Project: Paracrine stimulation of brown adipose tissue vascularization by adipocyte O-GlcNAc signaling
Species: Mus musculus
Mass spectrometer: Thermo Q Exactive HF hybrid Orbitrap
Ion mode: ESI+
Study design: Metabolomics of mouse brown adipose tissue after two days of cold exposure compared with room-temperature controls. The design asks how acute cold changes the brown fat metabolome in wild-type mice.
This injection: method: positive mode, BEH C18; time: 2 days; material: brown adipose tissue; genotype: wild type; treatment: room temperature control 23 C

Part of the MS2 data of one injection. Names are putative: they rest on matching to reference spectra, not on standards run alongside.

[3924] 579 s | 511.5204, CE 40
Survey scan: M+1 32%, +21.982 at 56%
57.0702: 33
71.0857: 13
74.0602: 17
88.0759: 71 (C4H10NO+)
102.0915: 42 (C5H12NO+)
116.1072: 14
256.2636: 1000 (C16H34NO+)
Annotation: Ion formula C32H67N2O2+; adduct and structure open. Estimated probability 1.00.

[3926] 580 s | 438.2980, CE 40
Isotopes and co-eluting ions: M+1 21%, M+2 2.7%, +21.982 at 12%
69.0701: 55
83.0857: 53 (C6H11+)
84.0809: 178 (C5H10N+)
98.9844: 62 (H4O4P+)
155.0106: 87 (C3H8O5P+)
266.2844: 1000 (C18H36N+)
284.2949: 582 (C18H38NO+)
364.2613: 69 (C18H39NO4P+ loss of C3H6O2)
420.2877: 395 (C21H43NO5P+ loss of H2O)
438.2982: 729 (C21H45NO6P+ precursor)
Annotation: C21H44NO6P, seen as [M+H]+: LPE O-16:1.

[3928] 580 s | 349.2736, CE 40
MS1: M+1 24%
69.0701: 58 (C5H9+)
81.0701: 56 (C6H9+)
95.0857: 47 (C7H11+)
109.0650: 85 (C7H9O+)
123.0807: 406 (C8H11O+)
135.0806: 35 (C9H11O+)
151.1120: 107 (C10H15O+)
179.1434: 176 (C12H19O+)
293.2113: 135 (C18H29O3+ loss of C4H8)
349.2738: 1000 (C22H37O3+ precursor)
Annotation: Ion C22H37O3+, likely [M+H]+ of C22H36O3; structure open. Estimated probability 0.79.
Chance of each structure for C22H36O3 [M+H]+: CCCC=Cc1oc(CCCCCCCCCCC(=O)O)c(C)c1C 41% | something else 59%

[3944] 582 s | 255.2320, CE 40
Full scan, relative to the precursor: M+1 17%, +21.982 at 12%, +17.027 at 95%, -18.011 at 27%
55.0546: 463 (C4H7+)
57.0702: 490 (C4H9+)
69.0701: 1000 (C5H9+)
71.0857: 464 (C5H11+)
81.0700: 530 (C6H9+)
83.0857: 750 (C6H11+)
95.0857: 429 (C7H11+)
97.1013: 442 (C7H13+)
219.2110: 796 (C16H27+ loss of 2 H2O)
237.2215: 424 (C16H29O+ loss of H2O)
Annotation: Ion formula C16H31O2+; adduct and structure open. Estimated probability 1.00.

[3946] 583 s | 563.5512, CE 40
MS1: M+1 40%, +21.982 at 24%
55.0546: 85 (C4H7+)
57.0702: 80 (C4H9+)
69.0701: 192 (C5H9+)
81.0700: 76 (C6H9+)
83.0857: 146 (C6H11+)
95.0857: 85 (C7H11+)
97.1014: 141 (C7H13+)
247.2422: 143 (C18H31+)
265.2527: 185 (C18H33O+)
282.2791: 1000 (C18H36NO+)
Annotation: Ion formula C36H71N2O2+; adduct and structure open. Estimated probability 1.00.

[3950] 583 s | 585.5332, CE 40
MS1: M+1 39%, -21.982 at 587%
304.2612: 1000 (C18H35NNaO+)
Annotation: Ion formula C36H70N2NaO2+; adduct and structure open. This ion alone may not settle the call. Estimated probability 0.98.

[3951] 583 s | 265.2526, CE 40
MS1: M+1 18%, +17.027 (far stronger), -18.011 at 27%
55.0546: 213 (C4H7+)
67.0545: 177 (C5H7+)
69.0701: 388 (C5H9+)
81.0701: 291 (C6H9+)
83.0857: 295 (C6H11+)
95.0857: 316 (C7H11+)
97.1014: 253 (C7H13+)
135.1171: 180 (C10H15+)
247.2422: 281 (C18H31+ loss of H2O)
265.2527: 1000 (C18H33O+ precursor)
Annotation: Ion formula C18H33O+; adduct and structure open. Likely class: Fatty Acyls. Estimated probability 1.00.

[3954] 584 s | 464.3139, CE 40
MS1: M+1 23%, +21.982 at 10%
67.0545: 89 (C5H7+)
81.0701: 76 (C6H9+)
84.0810: 154 (C5H10N+)
95.0858: 101 (C7H11+)
98.9843: 78 (H4O4P+)
292.3001: 878 (C20H38N+)
310.3106: 674 (C20H40NO+)
390.2782: 94 (C20H41NO4P+ loss of C3H6O2)
446.3036: 522 (C23H45NO5P+ loss of H2O)
464.3141: 1000 (C23H47NO6P+ precursor)
Annotation: Ion C23H47NO6P+, likely [M+H]+ of C23H46NO6P; structure open. Estimated probability 0.96.
Chance of each structure for C23H46NO6P [M+H]+: CCCCCC=CCC=CCCCCCCCCNCCOP(=O)(O)OCC(O)CO (in silico) 13% | something else 87%

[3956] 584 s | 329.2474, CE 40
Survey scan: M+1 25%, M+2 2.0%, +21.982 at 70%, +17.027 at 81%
81.0701: 145 (C6H9+)
91.0544: 157 (C7H7+)
93.0701: 182 (C7H9+)
95.0858: 124 (C7H11+)
105.0701: 129 (C8H9+)
119.0858: 131 (C9H11+)
131.0858: 127 (C10H11+)
133.1015: 130 (C10H13+)
145.1015: 115 (C11H13+)
329.2477: 1000 (C22H33O2+ precursor)
Annotation: Ion formula C22H33O2+; adduct and structure open. Likely class: Fatty Acyls. Estimated probability 1.00.

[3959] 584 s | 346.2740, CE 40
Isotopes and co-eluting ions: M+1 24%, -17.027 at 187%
67.0546: 681 (C5H7+)
81.0702: 669 (C6H9+)
91.0545: 960 (C7H7+)
93.0702: 875 (C7H9+)
105.0703: 575 (C8H9+)
107.0859: 693 (C8H11+)
133.1015: 1000 (C10H13+)
145.1018: 637 (C11H13+)
244.1925: 503
302.9475: 610
Annotation: Ion formula C22H36NO2+; adduct and structure open. Estimated probability 0.97.
Chance of each structure for C22H35NO2 [M+H]+: 22-aminodocosa-7,10,13,16,19-pentaenoic acid, NCCC=CCC=CCC=CCC=CCC=CCCCCCC(=O)O 10% | Himbacine, CC1OC(=O)C2CC3CCCCC3C(C=CC3CCCC(C)N3C)C12 4% | something else 86%

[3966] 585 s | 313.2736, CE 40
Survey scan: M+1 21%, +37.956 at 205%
57.0338: 76 (C3H5O+)
57.0702: 227 (C4H9+)
71.0857: 188 (C5H11+)
81.0700: 70 (C6H9+)
83.0857: 54 (C6H11+)
85.1013: 100 (C6H13+)
95.0857: 116 (C7H11+)
109.1014: 53 (C8H13+)
257.2477: 53 (C16H33O2+ loss of C3H4O)
313.2737: 1000 (C19H37O3+ precursor)
Annotation: Ion formula C19H37O3+; adduct and structure open. Estimated probability 1.00.

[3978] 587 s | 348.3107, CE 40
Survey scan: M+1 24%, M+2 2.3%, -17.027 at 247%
57.0702: 320
67.0545: 103
71.0857: 256 (C5H11+)
81.0700: 105 (C6H9+)
83.0856: 112 (C6H11+)
85.1014: 165 (C6H13+)
95.0856: 283 (C7H11+)
109.1013: 118 (C8H13+)
239.2373: 436 (C16H31O+)
313.2739: 1000 (C19H37O3+ loss of H2O + NH3)
Annotation: [M+NH4]+ of C19H38O4. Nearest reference: MG 16:0; the fit is partial. Branching and the place of the chain on the backbone are not determined.
